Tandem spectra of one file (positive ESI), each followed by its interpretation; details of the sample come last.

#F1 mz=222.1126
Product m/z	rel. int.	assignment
81.0702	2
147.0679	14	C9H9NO+•
148.0759	4	C9H10NO+
161.0835	4
163.0368	21
168.1135	8
176.1071	66	C11H14NO+
178.1226	3
204.1021	94	C12H14NO2+
222.1127	100	C12H16NO3+ precursor
Result: Likely formula C12H15NO3 ([M+H]+, ion C12H16NO3+). Estimated probability 0.90. Eluted at 152 s.

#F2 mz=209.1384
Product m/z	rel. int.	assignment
89.0599	57	C4H9O2+
103.0755	100	C5H11O2+
121.0860	2
133.0860	20	C6H13O3+
147.1017	6	C7H15O3+
165.1125	2
177.1122	1
209.1389	8	C9H21O5+ precursor
Result: The ion is C9H21O5+. Likely class: Organooxygen compounds. Estimated probability 1.00. Eluted at 171 s.

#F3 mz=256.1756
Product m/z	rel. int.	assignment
87.0443	3
89.0599	100	C4H9O2+ (*CCOCCO)
107.0703	3
117.0548	6	C5H9O3+
133.0861	75	C6H13O3+ (*CCOCCOCCO)
151.0967	7	C6H15O4+ (*OCCOCCOCCO)
177.1125	10	C8H17O4+ (*CCOCCOCCOCCO)
195.1233	5	C8H19O5+ (*OCCOCCOCCOCCO)
238.1088	1
239.1493	91	C10H23O6+
Result: [M+NH4]+ of C10H22O6: pentaethylene glycol, OCCOCCOCCOCCOCCO. Likely class: Organooxygen compounds. Estimated probability 0.91. Eluted at 157 s.
Chance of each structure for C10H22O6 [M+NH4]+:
pentaethylene glycol, OCCOCCOCCOCCOCCO, p=91%
not listed, p=9%

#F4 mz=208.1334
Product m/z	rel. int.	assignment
84.9599	11
88.0759	42	C4H10NO+
120.0809	30	C8H10N+
121.0648	100	C8H9O+
145.0757	6
162.1027	8
166.0860	9	C9H12NO2+
190.0850	7
190.1226	22	C12H16NO+
208.1335	63	C12H18NO2+ precursor
Result: The ion is C12H18NO2+. Estimated probability 1.00. Eluted at 172 s.

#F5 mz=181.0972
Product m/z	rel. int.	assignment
94.0653	2
106.0652	4	C7H8N+
111.9686	1
121.0761	26	C7H9N2+
124.0507	2
124.0758	12	C7H10NO+
134.0476	2
149.0711	100	C8H9N2O+
167.0816	5	C8H11N2O2+
181.0972	17	C9H13N2O2+ precursor
Result: The ion is C9H13N2O2+. Estimated probability 1.00. Eluted at 159 s.

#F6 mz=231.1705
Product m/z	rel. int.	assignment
86.0966	10	C5H12N+
100.0758	13	C5H10NO+
111.0442	17	C6H7O2+
128.0707	44	C6H10NO2+
168.1385	17	C10H18NO+
196.1334	100	C11H18NO2+
202.1228	11
213.1597	17	C11H21N2O2+
214.1440	54	C11H20NO3+
231.1710	18	C11H23N2O3+ precursor
Result: Likely formula C11H22N2O3 ([M+H]+, ion C11H23N2O3+). Likely class: Fatty Acyls. Estimated probability 0.70. Eluted at 162 s.
Chance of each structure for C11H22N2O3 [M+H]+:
NC(=O)CCCCC(=O)NCCCCCO (in silico), p=14%
not listed, p=86%

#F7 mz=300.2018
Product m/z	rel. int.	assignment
87.0443	20	C4H7O2+
89.0598	100	C4H9O2+ (*CCOCCO)
99.0441	17	C5H7O2+
133.0860	64	C6H13O3+ (*CCOCCOCCO)
145.0496	5	C6H9O4+
159.0657	5	C7H11O4+
177.1124	19
233.1017	5
247.1181	8
283.1753	58	C12H27O7+
Result: [M+NH4]+ of C12H26O7: Hexaethylene glycol, OCCOCCOCCOCCOCCOCCO. Likely class: Organooxygen compounds. Estimated probability 0.92. Eluted at 162 s.
Chance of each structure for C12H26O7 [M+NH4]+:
Hexaethylene glycol, OCCOCCOCCOCCOCCOCCO, p=92%
not listed, p=8%

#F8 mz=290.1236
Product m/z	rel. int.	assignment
84.0444	3
96.0444	7	C5H6NO+
98.0603	6	C5H8NO+
109.0283	3
126.0551	17	C6H8NO2+
138.0551	100	C7H8NO2+
144.0657	21	C6H10NO3+
168.0659	16	C8H10NO3+
186.0764	10	C8H12NO4+
255.0860	4
Result: The ion is C12H20NO7+. Likely class: Organooxygen compounds. Estimated probability 1.00. Eluted at 163 s.

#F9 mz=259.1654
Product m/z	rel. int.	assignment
96.0809	8	C6H10N+
111.0442	2
114.0915	100	C6H12NO+
128.0707	3
131.1180	3
206.1178	6	C12H16NO2+
217.1185	5	C9H17N2O4+
224.1284	10	C12H18NO3+
241.1549	25	C12H21N2O3+
259.1651	9	C12H23N2O4+ precursor
Result: Likely formula C12H22N2O4 ([M+H]+, ion C12H23N2O4+). Likely class: Fatty Acyls. Estimated probability 0.99. Eluted at 175 s.
Chance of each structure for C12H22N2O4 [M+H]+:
NC(=O)CCCCCNC(=O)CCCCC(=O)O (in silico), p=15%
not listed, p=85%

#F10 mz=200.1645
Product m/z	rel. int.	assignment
79.0544	2	C6H7+
96.0809	2	C6H10N+
97.0649	1	C6H9O+
114.0915	29	C6H12NO+
115.0755	3	C6H11O2+
128.9508	3
132.1020	13	C6H14NO2+
146.9615	1
158.9613	1
200.1646	100	C11H22NO2+ precursor
Result: Likely formula C11H21NO2 ([M+H]+, ion C11H22NO2+). Likely class: Fatty Acyls. Estimated probability 0.94. Eluted at 166 s.
Chance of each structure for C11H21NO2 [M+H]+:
6-(cyclopentylamino)hexanoic acid, O=C(O)CCCCCNC1CCCC1, p=14%
cyclopentyl 6-aminohexanoate, NCCCCCC(=O)OC1CCCC1, p=3%
not listed, p=83%

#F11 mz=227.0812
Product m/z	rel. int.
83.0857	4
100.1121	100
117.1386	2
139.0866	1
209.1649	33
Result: Unknown. Eluted at 180 s.

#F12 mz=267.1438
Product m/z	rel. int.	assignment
89.0599	11	C4H9O2+
99.0441	25	C5H7O2+
117.0547	100	C5H9O3+
133.0861	4	C6H13O3+
177.1126	1
195.1227	6	C8H19O5+
204.1025	1
207.0767	1
249.1258	4
250.1075	1
Result: Likely formula C11H22O7 ([M+H]+, ion C11H23O7+). Likely class: Carboxylic acids and derivatives. Estimated probability 0.99. Eluted at 169 s.
Chance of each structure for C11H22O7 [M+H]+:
O=C(CCO)OCCOCCOCCOCCO (in silico), p=15%
O=C(O)CCOCCOCCOCCOCCO (in silico), p=5%
not listed, p=80%

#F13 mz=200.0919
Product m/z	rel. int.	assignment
95.0492	3
99.0442	100	C5H7O2+
123.0441	8	C7H7O2+
128.9509	4
140.0707	12	C7H10NO2+
141.0547	34	C7H9O3+
146.9618	2
158.0813	1
158.9613	1
182.0812	1
Result: The ion is C9H14NO4+. Estimated probability 1.00. Eluted at 149 s.

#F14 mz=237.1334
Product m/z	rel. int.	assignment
87.0443	100	C4H7O2+
89.0597	8	C4H9O2+
103.0390	8	C4H7O3+
131.0706	10	C6H11O3+
149.0232	11
192.1005	4
213.9220	5
219.1143	7
219.1488	4
220.0967	6
Result: Likely formula C10H20O6 ([M+H]+, ion C10H21O6+). Estimated probability 0.97. Eluted at 167 s.
Chance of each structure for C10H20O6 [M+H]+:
2-[2-[2-(2-hydroxyethoxy)ethoxy]ethoxy]ethyl acetate, CC(=O)OCCOCCOCCOCCO (in silico), p=18%
not listed, p=82%

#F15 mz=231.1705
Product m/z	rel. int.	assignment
86.0966	50	C5H12N+
100.0758	9	C5H10NO+
111.0442	10	C6H7O2+
128.0707	20	C6H10NO2+
168.1385	17	C10H18NO+
186.1490	22	C10H20NO2+
196.1334	46	C11H18NO2+
199.1554	16
214.1440	100	C11H20NO3+
231.1705	16	C11H23N2O3+ precursor
Result: Likely formula C11H22N2O3 ([M+H]+, ion C11H23N2O3+). Likely class: Fatty Acyls. Estimated probability 0.72. Eluted at 141 s.
Chance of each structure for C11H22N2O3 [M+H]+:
NC(=O)CCCCC(=O)NCCCCCO (in silico), p=14%
not listed, p=86%

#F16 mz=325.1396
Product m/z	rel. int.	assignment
211.0185	26
229.0291	8
231.1133	10	C13H15N2O2+
275.1035	14	C14H15N2O4+
279.1337	8	C14H19N2O4+
289.1187	11	C15H17N2O4+
299.0503	12
307.1294	59	C15H19N2O5+
308.1103	9
325.1397	100	C15H21N2O6+ precursor
Result: The ion is C15H21N2O6+. Estimated probability 0.99. Eluted at 142 s.

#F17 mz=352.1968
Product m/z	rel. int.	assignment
83.0494	11	C5H7O+
85.0286	33	C4H5O2+
97.0648	24	C6H9O+
112.0758	10	C6H10NO+
125.0596	9	C7H9O2+
143.0704	27	C7H11O3+
173.0814	8	C8H13O4+
174.1126	100	C8H16NO3+
192.1230	8	C8H18NO4+
334.1859	17	C15H28NO7+
Result: Ion formula probably C15H30NO8+. Estimated probability 0.90. Eluted at 140 s.

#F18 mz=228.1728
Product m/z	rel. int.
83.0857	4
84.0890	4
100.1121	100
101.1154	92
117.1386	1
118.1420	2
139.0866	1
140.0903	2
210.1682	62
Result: Not annotated. Eluted at 179 s.

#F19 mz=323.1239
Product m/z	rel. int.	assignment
255.0761	8	C14H11N2O3+
261.1236	5	C14H17N2O3+
263.1022	4	C13H15N2O4+
273.0876	11	C14H13N2O4+
277.1194	7	C14H17N2O4+
287.1026	29	C15H15N2O4+
291.0978	8	C14H15N2O5+
305.1129	30	C15H17N2O5+
305.1496	8
323.1236	100	C15H19N2O6+ precursor
Result: Likely formula C15H18N2O6 ([M+H]+, ion C15H19N2O6+). Estimated probability 0.89. Eluted at 169 s.

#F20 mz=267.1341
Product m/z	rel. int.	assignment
89.0599	25	C4H9O2+
99.0442	100	C5H7O2+
117.0547	29	C5H9O3+
133.0860	13	C6H13O3+
151.0967	15	C6H15O4+
161.0811	36	C7H13O4+
221.1292	5	C12H17N2O2+
231.1131	21	C13H15N2O2+
249.1237	47	C13H17N2O3+
267.1347	77	C13H19N2O4+ precursor
Result: The ion is C13H19N2O4+. Estimated probability 0.92. Eluted at 172 s.

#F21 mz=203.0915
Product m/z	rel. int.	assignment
83.0493	31	C5H7O+
101.0598	75	C5H9O2+
111.0442	100	C6H7O2+
123.0807	7	C8H11O+
129.0547	78	C6H9O3+
139.0755	7	C8H11O2+
147.0652	27	C6H11O4+
157.0864	7	C8H13O3+
161.0711	60
203.0911	48	C9H15O5+ precursor
Result: The ion is C9H15O5+. Estimated probability 1.00. Eluted at 157 s.

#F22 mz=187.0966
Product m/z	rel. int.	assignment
81.0701	56	C6H9+
95.0856	19	C7H11+
97.0649	10	C6H9O+
99.0805	41	C6H11O+
109.0649	36	C7H9O+
123.0805	29	C8H11O+
127.0755	28	C7H11O2+
141.0911	100	C8H13O2+
151.0755	22	C9H11O2+
169.0861	27	C9H13O3+
Result: The ion is C9H15O4+. Estimated probability 1.00. Eluted at 146 s.

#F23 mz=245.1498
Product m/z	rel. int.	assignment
100.0758	100	C5H10NO+
100.1122	12	C6H14N+
114.0915	22	C6H12NO+
128.0708	10	C6H10NO2+
192.1022	6	C11H14NO2+
200.1281	8	C10H18NO3+
210.1127	6	C11H16NO3+
227.1404	6
228.1234	14	C11H18NO4+
245.1492	6	C11H21N2O4+ precursor
Result: Likely formula C11H20N2O4 ([M+H]+, ion C11H21N2O4+). Estimated probability 0.77. Eluted at 144 s.

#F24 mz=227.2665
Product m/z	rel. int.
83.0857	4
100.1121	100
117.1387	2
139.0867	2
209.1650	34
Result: Not annotated. Eluted at 179 s.

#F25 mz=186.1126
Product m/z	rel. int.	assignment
85.0649	9	C5H9O+
88.0758	11	C4H10NO+
97.0649	10	C6H9O+
99.0441	17	C5H7O2+
111.0805	59	C7H11O+
126.0915	8	C7H12NO+
137.0599	17	C8H9O2+
155.0705	15	C8H11O3+
168.1021	100	C9H14NO2+
186.1126	90	C9H16NO3+ precursor
Result: The ion is C9H16NO3+. Estimated probability 1.00. Eluted at 147 s.

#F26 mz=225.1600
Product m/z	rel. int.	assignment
79.0545	6	C6H7+
81.0701	38	C6H9+
98.0965	100	C6H12N+
128.0706	2
139.0869	2
178.1227	3
196.1331	4	C11H18NO2+
207.1495	19	C12H19N2O+
208.1329	5	C12H18NO2+
225.1600	66	C12H21N2O2+ precursor
Result: The ion is C12H21N2O2+. Estimated probability 1.00. Eluted at 168 s.

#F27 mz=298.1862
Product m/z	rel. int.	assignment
87.0442	15	C4H7O2+
89.0598	29	C4H9O2+
103.0391	64	C4H7O3+
121.0860	21	C5H13O3+
131.0703	22	C6H11O3+
133.0860	38	C6H13O3+
147.0653	12	C6H11O4+
207.1229	47	C9H19O5+
235.1182	28	C10H19O6+
253.1285	100	C10H21O7+
Result: Likely formula C12H24O7 ([M+NH4]+, ion C12H28NO7+). Likely class: Carboxylic acids and derivatives. Estimated probability 0.97. Eluted at 155 s.
Chance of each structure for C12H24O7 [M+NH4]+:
CCOC(=O)COCCOCCOCCOCCO, p=48%
not listed, p=52%

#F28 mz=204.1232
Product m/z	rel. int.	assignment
81.0701	29	C6H9+
99.0806	18	C6H11O+
109.0649	30	C7H9O+
123.0806	15	C8H11O+
126.0914	18
127.0754	23	C7H11O2+
141.0911	100	C8H13O2+
151.0755	18	C9H11O2+
169.0861	83	C9H13O3+
187.0967	35	C9H15O4+
Result: The ion is C9H18NO4+. Estimated probability 1.00. Eluted at 146 s.

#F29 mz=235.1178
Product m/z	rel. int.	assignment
84.9600	13
87.0443	60	C4H7O2+
89.0599	42	C4H9O2+
103.0391	100	C4H7O3+
103.0754	8	C5H11O2+
121.0859	11	C5H13O3+
131.0704	11	C6H11O3+
133.0860	15	C6H13O3+
197.0123	13
225.0075	8
Result: The ion is C10H19O6+. Estimated probability 0.99. Eluted at 144 s.
Chance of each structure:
O=C1COCCOCCOCCOCCO1 as [M+H]+ (in silico), p=12%
O=C(CO)OCCOCCOCCOCCO as [M+H-H2O]+, p=5%
not listed, p=83%

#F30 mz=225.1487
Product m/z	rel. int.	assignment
81.0700	36	C6H9+
98.0966	100
103.0389	27	C4H7O3+
107.0857	100	C8H11+
109.0648	27	C7H9O+
109.1013	77	C8H13+
133.1015	68	C10H13+
151.1118	49	C10H15O+
162.0916	34
166.0953	34
Result: The ion is C13H21O3+. Estimated probability 1.00. Eluted at 172 s.
Chance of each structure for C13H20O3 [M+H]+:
Methyl jasmonate, CCC=CCC1C(=O)CCC1CC(=O)OC, p=24%
CCOC(=O)C1OC1C1CCC(C)=CC1C, p=13%
methyl 2-[2-(3-methylbutylidene)-3-oxocyclopentyl]acetate, COC(=O)CC1CCC(=O)C1=CCC(C)C, p=12%
CCOC(=O)C1C(C)=CC(=O)CC1C(C)C, p=8%
not listed, p=43%

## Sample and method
Source given for the study: environmental samples
Acquired on: Q Exactive
Material: reef water dissolved organic matter
Setting: coral reef
Data set: Moorea2021 Diel PearlJam Recharge
Keywords: Coral reefs, DOM
Repository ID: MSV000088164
